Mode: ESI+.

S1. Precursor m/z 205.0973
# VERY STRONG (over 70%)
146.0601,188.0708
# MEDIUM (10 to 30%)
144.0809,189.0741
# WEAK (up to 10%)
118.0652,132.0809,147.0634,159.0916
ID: Tryptophan, C11H12N2O2, [M+H]+, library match (level 2). SMILES OC(=O)C(N)Cc1c[nH]c2ccccc12 Could also be O=C(O)CNCc1c[nH]c2ccccc12. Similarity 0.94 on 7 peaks. Observed at 1.0 min.
Peaks:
- 118.0652: C8H8N+ (C3H5NO2 lost)
- 132.0809: C9H10N+ (C2H3NO2 lost)
- 144.0809: C10H10N+ (CH3NO2 lost)
- 146.0601: C9H8NO+ (C2H5NO lost)
- 159.0916: C10H11N2+ (CH2O2 lost)
- 188.0708: C11H10NO2+ (NH3 lost)

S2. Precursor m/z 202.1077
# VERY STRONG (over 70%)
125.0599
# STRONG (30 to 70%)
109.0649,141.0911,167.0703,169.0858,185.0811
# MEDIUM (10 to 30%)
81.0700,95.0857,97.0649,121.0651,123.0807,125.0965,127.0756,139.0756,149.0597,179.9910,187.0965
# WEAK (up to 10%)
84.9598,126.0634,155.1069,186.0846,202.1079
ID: Composition C9H16NO4+; not identified further. Observed at 0.9 min.
Peaks:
- 81.0700: C6H9+ (C3H7NO4 lost)
- 95.0857: C7H11+ (C2H5NO4 lost)
- 97.0649: C6H9O+ (C3H7NO3 lost)
- 109.0649: C7H9O+ (C2H7NO3 lost)
- 121.0651: C8H9O+ (CH7NO3 lost)
- 123.0807: C8H11O+ (CH5NO3 lost)
- 125.0599: C7H9O2+ (C2H7NO2 lost)
- 125.0965: C8H13O+ (CH3NO3 lost)
- 127.0756: C7H11O2+ (C2H5NO2 lost)
- 139.0756: C8H11O2+ (CH5NO2 lost)
- 141.0911: C8H13O2+ (CH3NO2 lost)
- 149.0597: C9H9O2+ (2 H2O + NH3 lost)
- 167.0703: C9H11O3+ (H2O + NH3 lost)
- 185.0811: C9H13O4+ (NH3 lost)
- 202.1079: precursor

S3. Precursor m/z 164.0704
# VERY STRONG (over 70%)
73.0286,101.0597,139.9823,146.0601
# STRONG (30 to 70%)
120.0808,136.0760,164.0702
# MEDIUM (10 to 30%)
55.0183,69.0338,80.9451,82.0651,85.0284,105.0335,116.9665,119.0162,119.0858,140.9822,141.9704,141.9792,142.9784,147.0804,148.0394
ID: Ion C9H10NO2+, likely [M+H]+ of C9H9NO2; structure open. Observed at 0.9 min.
Peaks:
- 55.0183: C3H3O+ (C6H7NO lost)
- 69.0338: C4H5O+ (C5H5NO lost)
- 73.0286: C3H5O2+ (C6H5N lost)
- 82.0651: C5H8N+ (C4H2O2 lost)
- 85.0284: C4H5O2+ (C5H5N lost)
- 105.0335: C7H5O+ (C2H5NO lost)
- 120.0808: C8H10N+ (CO2 lost)
- 136.0760: C8H10NO+ (CO lost)
- 146.0601: C9H8NO+ (H2O lost)
- 148.0394: C8H6NO2+ (CH4 lost)
- 164.0702: precursor

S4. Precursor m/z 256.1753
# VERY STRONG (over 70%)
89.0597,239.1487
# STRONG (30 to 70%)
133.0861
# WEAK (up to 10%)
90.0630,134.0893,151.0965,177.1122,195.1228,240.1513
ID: C10H22O6, seen as [M+NH4]+; assigned to pentaethylene glycol, OCCOCCOCCOCCOCCO. Observed at 0.9 min.
Peaks:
- 89.0597: C4H9O2+ (*CCOCCO)
- 133.0861: C6H13O3+ (*CCOCCOCCO)
- 151.0965: C6H15O4+ (*OCCOCCOCCO)
- 177.1122: C8H17O4+ (*CCOCCOCCOCCO)
- 195.1228: C8H19O5+ (*OCCOCCOCCOCCO)
- 239.1487: C10H23O6+ (NH3 lost)
Candidates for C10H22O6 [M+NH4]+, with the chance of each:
- pentaethylene glycol, OCCOCCOCCOCCOCCO (0.91)
- not listed (0.09)

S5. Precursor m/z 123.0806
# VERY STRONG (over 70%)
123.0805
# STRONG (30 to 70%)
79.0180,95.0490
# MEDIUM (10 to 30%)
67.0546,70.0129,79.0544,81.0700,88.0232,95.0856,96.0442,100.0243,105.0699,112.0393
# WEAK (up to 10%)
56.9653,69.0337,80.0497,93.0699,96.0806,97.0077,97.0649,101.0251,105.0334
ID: Ion C8H11O+, likely [M+H]+ of C8H10O; structure open. Observed at 0.7 min.
Peaks:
- 67.0546: C5H7+ (C3H4O lost)
- 69.0337: C4H5O+ (C4H6 lost)
- 79.0180: C5H3O+ (C3H8 lost)
- 79.0544: C6H7+ (C2H4O lost)
- 81.0700: C6H9+ (C2H2O lost)
- 93.0699: C7H9+ (CH2O lost)
- 95.0490: C6H7O+ (C2H4 lost)
- 95.0856: C7H11+ (CO lost)
- 97.0649: C6H9O+ (C2H2 lost)
- 105.0699: C8H9+ (H2O lost)
- 123.0805: precursor

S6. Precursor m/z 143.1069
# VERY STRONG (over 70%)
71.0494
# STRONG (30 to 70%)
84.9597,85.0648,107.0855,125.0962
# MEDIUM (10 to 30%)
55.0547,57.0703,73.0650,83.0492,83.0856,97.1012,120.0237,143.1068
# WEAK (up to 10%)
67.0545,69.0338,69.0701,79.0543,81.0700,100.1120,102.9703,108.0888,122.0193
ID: Composition C8H15O2+; not identified further. Observed at 0.9 min.
Peaks:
- 55.0547: C4H7+ (C4H8O2 lost)
- 57.0703: C4H9+ (C4H6O2 lost)
- 67.0545: C5H7+ (C3H8O2 lost)
- 69.0338: C4H5O+ (C4H10O lost)
- 69.0701: C5H9+ (C3H6O2 lost)
- 71.0494: C4H7O+ (C4H8O lost)
- 73.0650: C4H9O+ (C4H6O lost)
- 79.0543: C6H7+ (C2H8O2 lost)
- 81.0700: C6H9+ (C2H6O2 lost)
- 83.0492: C5H7O+ (C3H8O lost)
- 83.0856: C6H11+ (C2H4O2 lost)
- 85.0648: C5H9O+ (C3H6O lost)
- 97.1012: C7H13+ (CH2O2 lost)
- 107.0855: C8H11+ (2 H2O lost)
- 125.0962: C8H13O+ (H2O lost)
- 143.1068: precursor

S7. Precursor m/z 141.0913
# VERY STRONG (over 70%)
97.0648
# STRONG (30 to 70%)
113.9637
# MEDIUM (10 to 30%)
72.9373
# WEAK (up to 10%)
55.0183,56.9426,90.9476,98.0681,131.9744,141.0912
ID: Composition C8H13O2+; not identified further. Observed at 1.2 min.
Peaks:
- 55.0183: C3H3O+ (C5H10O lost)
- 97.0648: C6H9O+ (C2H4O lost)
- 141.0912: precursor
Candidates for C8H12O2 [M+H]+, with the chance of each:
- ethenyl hex-2-enoate, C=COC(=O)C=CCCC (0.23)
- 6-ethenoxyhex-1-en-3-one, C=COCCCC(=O)C=C (0.07)
- CCCC=CC(=O)CC=O (in silico) (0.05)
- 5-oxooct-6-enal, CC=CC(=O)CCCC=O (0.04)
- ethenyl 4-methylpent-2-enoate, C=COC(=O)C=CC(C)C (0.04)
- not listed (0.57)

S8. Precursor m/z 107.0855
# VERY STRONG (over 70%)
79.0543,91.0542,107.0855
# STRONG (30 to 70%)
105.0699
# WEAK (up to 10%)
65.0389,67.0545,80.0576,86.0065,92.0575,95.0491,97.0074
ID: Composition C8H11+; not identified further. Observed at 0.9 min.
Peaks:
- 65.0389: C5H5+ (C3H6 lost)
- 67.0545: C5H7+ (C3H4 lost)
- 79.0543: C6H7+ (C2H4 lost)
- 91.0542: C7H7+ (CH4 lost)
- 107.0855: precursor

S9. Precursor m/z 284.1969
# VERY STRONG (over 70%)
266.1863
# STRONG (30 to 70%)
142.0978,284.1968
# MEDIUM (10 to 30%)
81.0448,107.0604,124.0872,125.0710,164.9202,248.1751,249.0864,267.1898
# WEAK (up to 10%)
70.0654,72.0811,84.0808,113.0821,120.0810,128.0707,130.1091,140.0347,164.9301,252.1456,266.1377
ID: Ion C14H26N3O3+, likely [M+H]+ of C14H25N3O3; structure open. Observed at 0.8 min.
Peaks:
- 70.0654: C4H8N+
- 72.0811: C4H10N+
- 81.0448: C4H5N2+
- 84.0808: C5H10N+
- 107.0604: C6H7N2+ (C8H19NO3 lost)
- 120.0810: C8H10N+ (C6H16N2O3 lost)
- 124.0872: C6H10N3+ (C8H16O3 lost)
- 125.0710: C6H9N2O+ (C8H17NO2 lost)
- 128.0707: C6H10NO2+ (C8H16N2O lost)
- 140.0347: C6H6NO3+ (C8H20N2 lost)
- 142.0978: C6H12N3O+ (C8H14O2 lost)
- 248.1751: C14H22N3O+ (2 H2O lost)
- 266.1863: C14H24N3O2+ (H2O lost)
- 284.1968: precursor
Candidates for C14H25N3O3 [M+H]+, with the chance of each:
- CCCCCC(O)CC(=O)NC(CO)Cc1cnc[nH]1 (in silico) (0.07)
- CCC(O)CCCCC(=O)NC(CO)Cc1cnc[nH]1 (in silico) (0.03)
- O=C(CCCCCCCO)NC(CO)Cc1cnc[nH]1 (in silico) (0.03)
- not listed (0.87)

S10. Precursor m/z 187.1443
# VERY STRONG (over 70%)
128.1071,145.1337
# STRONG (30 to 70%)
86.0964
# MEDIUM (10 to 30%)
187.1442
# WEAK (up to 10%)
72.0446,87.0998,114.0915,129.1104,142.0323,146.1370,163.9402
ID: [M+H]+ of N-(5-acetamidopentyl)acetamide (C9H18N2O2); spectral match. CC(=O)NCCCCCNC(C)=O Stereochemistry is not determined. Observed at 0.7 min.
Peaks:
- 72.0446: C3H6NO+ (C6H13NO lost)
- 86.0964: C5H12N+ (C4H7NO2 lost)
- 114.0915: C6H12NO+ (*CCCCNC(C)=O)
- 128.1071: C7H14NO+ (*CCCCCNC(C)=O)
- 145.1337: C7H17N2O+ (C2H2O lost)
- 187.1442: precursor

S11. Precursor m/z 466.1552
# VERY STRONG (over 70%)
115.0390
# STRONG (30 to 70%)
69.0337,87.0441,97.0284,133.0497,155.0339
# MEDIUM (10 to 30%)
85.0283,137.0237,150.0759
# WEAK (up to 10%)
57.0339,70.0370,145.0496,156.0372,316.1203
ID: Composition C18H28NO13+; not identified further. Observed at 1.0 min.
Peaks:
- 57.0339: C3H5O+
- 69.0337: C4H5O+
- 85.0283: C4H5O2+
- 87.0441: C4H7O2+
- 97.0284: C5H5O2+
- 115.0390: C5H7O3+
- 133.0497: C5H9O4+
- 137.0237: C7H5O3+
- 145.0496: C6H9O4+
- 150.0759: C5H12NO4+
- 155.0339: C7H7O4+

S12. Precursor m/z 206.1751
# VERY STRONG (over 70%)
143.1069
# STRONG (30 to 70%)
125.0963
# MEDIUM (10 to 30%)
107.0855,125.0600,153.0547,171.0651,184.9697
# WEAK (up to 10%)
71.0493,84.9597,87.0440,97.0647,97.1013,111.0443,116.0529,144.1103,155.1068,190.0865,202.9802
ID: Ion C10H24NO3+, likely [M+NH4]+ of C10H20O3; structure open. Observed at 0.9 min.
Peaks:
- 71.0493: C4H7O+ (C6H17NO2 lost)
- 87.0440: C4H7O2+ (C6H17NO lost)
- 97.0647: C6H9O+ (C4H15NO2 lost)
- 97.1013: C7H13+ (C3H11NO3 lost)
- 107.0855: C8H11+ (C2H13NO3 lost)
- 125.0963: C8H13O+ (C2H11NO2 lost)
- 143.1069: C8H15O2+ (C2H9NO lost)

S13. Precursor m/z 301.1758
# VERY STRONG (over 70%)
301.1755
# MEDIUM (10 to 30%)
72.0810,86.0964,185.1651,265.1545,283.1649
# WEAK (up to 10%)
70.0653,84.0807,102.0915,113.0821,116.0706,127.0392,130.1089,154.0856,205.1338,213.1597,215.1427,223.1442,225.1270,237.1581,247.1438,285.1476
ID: Composition C14H25N2O5+; not identified further. Observed at 0.7 min.
Peaks:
- 70.0653: C4H8N+
- 72.0810: C4H10N+
- 84.0807: C5H10N+
- 86.0964: C5H12N+
- 102.0915: C5H12NO+ (C9H13NO4 lost)
- 116.0706: C5H10NO2+ (C9H15NO3 lost)
- 127.0392: C6H7O3+ (C8H18N2O2 lost)
- 154.0856: C8H12NO2+ (C6H13NO3 lost)
- 185.1651: C10H21N2O+ (C4H4O4 lost)
- 205.1338: C12H17N2O+ (C2H8O4 lost)
- 213.1597: C11H21N2O2+ (C3H4O3 lost)
- 223.1442: C12H19N2O2+ (C2H6O3 lost)
- 247.1438: C14H19N2O2+ (3 H2O lost)
- 265.1545: C14H21N2O3+ (2 H2O lost)
- 283.1649: C14H23N2O4+ (H2O lost)
- 301.1755: precursor

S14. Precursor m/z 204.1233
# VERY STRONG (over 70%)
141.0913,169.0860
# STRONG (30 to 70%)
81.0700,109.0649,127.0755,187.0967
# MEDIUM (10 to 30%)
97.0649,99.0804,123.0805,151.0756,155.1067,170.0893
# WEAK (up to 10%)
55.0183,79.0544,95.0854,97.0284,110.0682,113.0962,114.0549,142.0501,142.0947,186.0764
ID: Composition C9H18NO4+; not identified further. Observed at 0.8 min.
Peaks:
- 55.0183: C3H3O+ (C6H15NO3 lost)
- 79.0544: C6H7+ (C3H11NO4 lost)
- 81.0700: C6H9+ (C3H9NO4 lost)
- 95.0854: C7H11+ (C2H7NO4 lost)
- 97.0284: C5H5O2+ (C4H13NO2 lost)
- 97.0649: C6H9O+ (C3H9NO3 lost)
- 99.0804: C6H11O+ (C3H7NO3 lost)
- 109.0649: C7H9O+ (C2H9NO3 lost)
- 113.0962: C7H13O+ (C2H5NO3 lost)
- 123.0805: C8H11O+ (CH7NO3 lost)
- 127.0755: C7H11O2+ (C2H7NO2 lost)
- 141.0913: C8H13O2+ (CH5NO2 lost)
- 151.0756: C9H11O2+ (2 H2O + NH3 lost)
- 169.0860: C9H13O3+ (H2O + NH3 lost)
- 187.0967: C9H15O4+ (NH3 lost)

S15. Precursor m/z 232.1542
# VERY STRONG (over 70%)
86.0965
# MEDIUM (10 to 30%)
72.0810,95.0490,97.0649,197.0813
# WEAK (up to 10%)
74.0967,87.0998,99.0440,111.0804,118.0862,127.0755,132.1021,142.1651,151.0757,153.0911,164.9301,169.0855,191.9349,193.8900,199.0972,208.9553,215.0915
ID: Composition C11H22NO4+; not identified further. Observed at 0.9 min.
Peaks:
- 95.0490: C6H7O+ (C5H15NO3 lost)
- 97.0649: C6H9O+ (C5H13NO3 lost)
- 99.0440: C5H7O2+ (C6H15NO2 lost)
- 111.0804: C7H11O+ (C4H11NO3 lost)
- 127.0755: C7H11O2+ (C4H11NO2 lost)
- 151.0757: C9H11O2+ (C2H11NO2 lost)
- 153.0911: C9H13O2+ (C2H9NO2 lost)
- 169.0855: C9H13O3+ (C2H9NO lost)

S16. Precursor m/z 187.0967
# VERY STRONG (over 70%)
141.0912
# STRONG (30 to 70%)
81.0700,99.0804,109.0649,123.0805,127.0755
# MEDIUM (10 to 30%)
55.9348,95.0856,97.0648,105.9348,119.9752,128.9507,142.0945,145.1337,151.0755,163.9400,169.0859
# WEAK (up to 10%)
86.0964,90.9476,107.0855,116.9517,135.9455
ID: Ion C9H15O4+, likely [M+H]+ of C9H14O4; structure open. Observed at 0.9 min.
Peaks:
- 81.0700: C6H9+ (C3H6O4 lost)
- 95.0856: C7H11+ (C2H4O4 lost)
- 97.0648: C6H9O+ (C3H6O3 lost)
- 99.0804: C6H11O+ (C3H4O3 lost)
- 107.0855: C8H11+ (CH4O4 lost)
- 109.0649: C7H9O+ (C2H6O3 lost)
- 123.0805: C8H11O+ (CH2O2 + H2O lost)
- 127.0755: C7H11O2+ (C2H4O2 lost)
- 141.0912: C8H13O2+ (CH2O2 lost)
- 151.0755: C9H11O2+ (2 H2O lost)
- 169.0859: C9H13O3+ (H2O lost)

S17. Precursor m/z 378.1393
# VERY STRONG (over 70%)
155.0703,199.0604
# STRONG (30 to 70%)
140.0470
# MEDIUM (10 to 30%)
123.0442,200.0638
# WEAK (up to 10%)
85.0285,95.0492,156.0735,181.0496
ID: Glucosyringic acid, COc1cc(C(=O)O)cc(OC)c1OC1OC(CO)C(O)C(O)C1O or a close isomer (C15H20O10, [M+NH4]+). Class: Tannins. Observed at 1.0 min.
Peaks:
- 85.0285: C4H5O2+
- 95.0492: C6H7O+
- 123.0442: C7H7O2+
- 140.0470: C7H8O3+•
- 155.0703: C8H11O3+
- 181.0496: C9H9O4+ (C6H15NO6 lost)
- 199.0604: C9H11O5+ (C6H13NO5 lost)
Candidates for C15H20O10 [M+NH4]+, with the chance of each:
- Glucosyringic acid, COc1cc(C(=O)O)cc(OC)c1OC1OC(CO)C(O)C(O)C1O (0.40)
- Benzoic acid + 1O, 2MeO, O-Hex, COc1cc(C(=O)OC2OC(CO)C(O)C(O)C2O)cc(OC)c1O (0.12)
- not listed (0.48)

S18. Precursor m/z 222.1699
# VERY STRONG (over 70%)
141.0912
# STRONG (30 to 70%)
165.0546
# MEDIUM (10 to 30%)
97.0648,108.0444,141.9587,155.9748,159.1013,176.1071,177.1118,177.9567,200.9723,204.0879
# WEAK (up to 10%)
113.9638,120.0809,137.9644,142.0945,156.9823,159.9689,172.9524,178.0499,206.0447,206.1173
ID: Ion C10H24NO4+, likely [M+NH4]+ of C10H20O4; structure open. Observed at 0.7 min.
Peaks:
- 97.0648: C6H9O+ (C4H15NO3 lost)
- 141.0912: C8H13O2+ (C2H11NO2 lost)
- 159.1013: C8H15O3+ (C2H9NO lost)
- 177.1118: C8H17O4+ (C2H7N lost)

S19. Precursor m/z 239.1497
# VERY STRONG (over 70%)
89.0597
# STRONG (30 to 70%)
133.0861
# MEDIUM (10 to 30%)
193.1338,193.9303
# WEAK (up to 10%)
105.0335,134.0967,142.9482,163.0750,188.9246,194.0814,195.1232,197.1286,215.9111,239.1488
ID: Composition C10H23O6+; not identified further. Class: Organooxygen compounds. Possibly formed in the source. Observed at 0.9 min.
Peaks:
- 89.0597: C4H9O2+ (C6H14O4 lost)
- 105.0335: C7H5O+ (C3H18O5 lost)
- 133.0861: C6H13O3+ (C4H10O3 lost)
- 195.1232: C8H19O5+ (C2H4O lost)
- 239.1488: precursor

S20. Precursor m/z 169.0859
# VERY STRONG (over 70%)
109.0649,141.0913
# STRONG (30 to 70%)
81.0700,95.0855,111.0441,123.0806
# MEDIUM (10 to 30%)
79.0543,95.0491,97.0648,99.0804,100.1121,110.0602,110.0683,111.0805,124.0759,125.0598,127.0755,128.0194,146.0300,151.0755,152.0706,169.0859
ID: Composition C9H13O3+; not identified further. Co-elutes with S14, which gives this ion as a fragment: possibly formed in the source. Observed at 0.8 min.
Peaks:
- 79.0543: C6H7+ (C3H6O3 lost)
- 81.0700: C6H9+ (C3H4O3 lost)
- 95.0491: C6H7O+ (C3H6O2 lost)
- 95.0855: C7H11+ (C2H2O3 lost)
- 97.0648: C6H9O+ (C3H4O2 lost)
- 99.0804: C6H11O+ (C3H2O2 lost)
- 109.0649: C7H9O+ (C2H4O2 lost)
- 111.0441: C6H7O2+ (C3H6O lost)
- 111.0805: C7H11O+ (C2H2O2 lost)
- 123.0806: C8H11O+ (CH2O2 lost)
- 125.0598: C7H9O2+ (C2H4O lost)
- 127.0755: C7H11O2+ (C2H2O lost)
- 141.0913: C8H13O2+ (CO lost)
- 151.0755: C9H11O2+ (H2O lost)
- 169.0859: precursor

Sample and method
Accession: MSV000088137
